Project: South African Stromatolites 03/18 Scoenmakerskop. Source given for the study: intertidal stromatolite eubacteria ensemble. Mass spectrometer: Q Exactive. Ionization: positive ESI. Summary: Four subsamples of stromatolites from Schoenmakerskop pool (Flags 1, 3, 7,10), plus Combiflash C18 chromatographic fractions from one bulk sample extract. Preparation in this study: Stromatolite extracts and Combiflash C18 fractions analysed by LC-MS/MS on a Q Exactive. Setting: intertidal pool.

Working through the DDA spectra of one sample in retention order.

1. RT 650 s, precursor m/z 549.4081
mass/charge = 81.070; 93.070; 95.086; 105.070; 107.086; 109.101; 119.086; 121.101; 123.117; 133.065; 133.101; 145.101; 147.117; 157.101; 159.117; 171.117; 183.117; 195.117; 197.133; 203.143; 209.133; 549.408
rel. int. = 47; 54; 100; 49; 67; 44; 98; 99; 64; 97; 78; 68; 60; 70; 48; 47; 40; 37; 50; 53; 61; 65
ion = C6H9+; C7H9+; C7H11+; C8H9+; C8H11+; C8H13+; C9H11+; -; C9H15+; C9H9O+; -; C11H13+; C11H15+; C12H13+; C12H15+; C13H15+; C14H15+; C15H15+; C15H17+; C14H19O+; C16H17+; C40H53O+ precursor
Which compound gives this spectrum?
Tentative composition C40H53O+.

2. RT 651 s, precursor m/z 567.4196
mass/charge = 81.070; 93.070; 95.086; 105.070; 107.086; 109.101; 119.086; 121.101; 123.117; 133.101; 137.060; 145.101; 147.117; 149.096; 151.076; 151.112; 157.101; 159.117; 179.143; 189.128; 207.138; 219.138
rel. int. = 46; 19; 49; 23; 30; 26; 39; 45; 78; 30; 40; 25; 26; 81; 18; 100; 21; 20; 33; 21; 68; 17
ion = C6H9+; C7H9+; C7H11+; C8H9+; C8H11+; C8H13+; C9H11+; -; C9H15+; -; C8H9O2+; C11H13+; C11H15+; C10H13O+; C9H11O2+; C10H15O+; C12H13+; C12H15+; C12H19O+; C13H17O+; C13H19O2+; C14H19O2+
Which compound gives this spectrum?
Ion formula C40H55O2+; adduct and structure open.

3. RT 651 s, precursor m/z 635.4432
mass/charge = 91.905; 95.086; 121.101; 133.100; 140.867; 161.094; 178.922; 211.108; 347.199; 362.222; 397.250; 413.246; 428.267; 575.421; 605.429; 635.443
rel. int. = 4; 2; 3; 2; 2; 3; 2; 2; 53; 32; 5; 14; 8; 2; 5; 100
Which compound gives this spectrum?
No annotation.

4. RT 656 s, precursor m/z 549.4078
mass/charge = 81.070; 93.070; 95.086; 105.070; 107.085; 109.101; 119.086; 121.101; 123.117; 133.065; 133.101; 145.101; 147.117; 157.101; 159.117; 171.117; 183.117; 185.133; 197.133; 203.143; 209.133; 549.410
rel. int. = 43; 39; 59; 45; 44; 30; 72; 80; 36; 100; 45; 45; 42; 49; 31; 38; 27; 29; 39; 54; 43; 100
ion = C6H9+; C7H9+; C7H11+; C8H9+; C8H11+; C8H13+; C9H11+; -; C9H15+; C9H9O+; -; C11H13+; C11H15+; C12H13+; C12H15+; C13H15+; C14H15+; C14H17+; C15H17+; C14H19O+; C16H17+; C40H53O+ precursor
Identity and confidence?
Tentative composition C40H53O+.

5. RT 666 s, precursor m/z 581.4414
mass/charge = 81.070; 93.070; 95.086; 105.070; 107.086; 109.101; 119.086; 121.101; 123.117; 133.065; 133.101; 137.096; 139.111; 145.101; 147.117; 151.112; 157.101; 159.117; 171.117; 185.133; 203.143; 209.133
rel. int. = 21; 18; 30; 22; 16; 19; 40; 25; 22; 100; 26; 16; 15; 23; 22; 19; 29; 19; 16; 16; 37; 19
ion = C6H9+; C7H9+; C7H11+; C8H9+; C8H11+; C8H13+; C9H11+; -; C9H15+; C9H9O+; -; C9H13O+; C9H15O+; C11H13+; C11H15+; C10H15O+; C12H13+; C12H15+; C13H15+; C14H17+; C14H19O+; C16H17+
Best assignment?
C34H61O7+ fits the precursor and fragments; [M+H]+ of C34H60O7. Structure not assigned.

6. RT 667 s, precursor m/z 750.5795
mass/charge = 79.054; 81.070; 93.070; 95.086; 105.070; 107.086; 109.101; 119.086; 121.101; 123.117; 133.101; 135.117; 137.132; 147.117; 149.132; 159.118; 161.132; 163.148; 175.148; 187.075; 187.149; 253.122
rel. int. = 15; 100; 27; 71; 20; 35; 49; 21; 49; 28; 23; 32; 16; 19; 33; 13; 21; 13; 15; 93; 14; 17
ion = C6H7+; C6H9+; C7H9+; C7H11+; C8H9+; C8H11+; C8H13+; C9H11+; -; C9H15+; -; C10H15+; C10H17+; C11H15+; C11H17+; C12H15+; C12H17+; C12H19+; C13H19+; C12H11O2+; C14H19+; C17H17O2+
Annotation?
Likely formula C51H72O3 ([M+NH4]+, ion C51H76NO3+).

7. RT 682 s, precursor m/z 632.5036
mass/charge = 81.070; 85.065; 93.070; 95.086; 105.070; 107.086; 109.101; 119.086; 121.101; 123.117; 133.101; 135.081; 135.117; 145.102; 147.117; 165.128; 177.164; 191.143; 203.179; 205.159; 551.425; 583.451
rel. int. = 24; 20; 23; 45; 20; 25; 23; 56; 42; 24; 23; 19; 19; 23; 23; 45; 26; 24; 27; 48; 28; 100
ion = C6H9+; C5H9O+; C7H9+; C7H11+; C8H9+; C8H11+; C8H13+; C9H11+; -; C9H15+; -; C9H11O+; C10H15+; C11H13+; C11H15+; C11H17O+; C13H21+; C13H19O+; C15H23+; C14H21O+; C40H55O+; C41H59O2+
Which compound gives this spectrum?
Likely formula C42H62O3 ([M+NH4]+, ion C42H66NO3+). Likely class: Prenol lipids.

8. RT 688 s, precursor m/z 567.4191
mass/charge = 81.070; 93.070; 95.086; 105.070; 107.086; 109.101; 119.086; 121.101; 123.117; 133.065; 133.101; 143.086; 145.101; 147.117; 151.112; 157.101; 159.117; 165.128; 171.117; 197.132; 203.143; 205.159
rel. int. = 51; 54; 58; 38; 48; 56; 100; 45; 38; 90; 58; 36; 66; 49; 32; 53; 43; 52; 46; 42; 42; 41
ion = C6H9+; C7H9+; C7H11+; C8H9+; C8H11+; C8H13+; C9H11+; -; C9H15+; C9H9O+; -; C11H11+; C11H13+; C11H15+; C10H15O+; C12H13+; C12H15+; C11H17O+; C13H15+; C15H17+; C14H19O+; C14H21O+
What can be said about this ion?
Ion formula C40H55O2+; adduct and structure open. Likely class: Prenol lipids.
